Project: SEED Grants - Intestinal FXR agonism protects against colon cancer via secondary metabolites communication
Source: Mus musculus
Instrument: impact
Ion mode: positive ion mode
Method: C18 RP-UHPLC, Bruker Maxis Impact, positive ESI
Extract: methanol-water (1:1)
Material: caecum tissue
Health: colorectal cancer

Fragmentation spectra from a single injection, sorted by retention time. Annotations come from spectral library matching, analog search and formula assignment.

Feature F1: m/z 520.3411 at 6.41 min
major: [313.274 [C19H37O3+]; 184.073 [C5H15NO4P+]]
moderate: [520.340 [C26H51NO7P+ precursor]; 518.324; 460.252; 459.249; 314.277; 146.982; 125.000 [C2H6O4P+]; 104.108 [C5H14NO+]]
minor: [502.331; 337.274; 185.077]
Call: The ion is C26H51NO7P+. Likely class: Glycerophospholipids.

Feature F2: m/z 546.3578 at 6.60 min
major: [339.290 [C21H39O3+]; 184.074; 146.982]
moderate: [546.358 [C28H53NO7P+ precursor]; 485.267; 340.294; 185.078; 104.108 [C5H14NO+]]
minor: [544.337; 486.267; 125.000 [C2H6O4P+]; 86.097]
Call: The ion is C28H53NO7P+.

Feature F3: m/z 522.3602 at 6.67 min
major: [184.074]
moderate: [522.360 [C26H53NO7P+ precursor]; 504.349 [C26H51NO6P+ (H2O lost)]; 185.077; 125.001 [C2H6O4P+]; 104.108 [C5H14NO+]]
minor: [339.292]
Call: Lipid LPC 18:1 (C26H52NO7P, [M+H]+), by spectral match. The chain is known only by its carbons and double bonds.
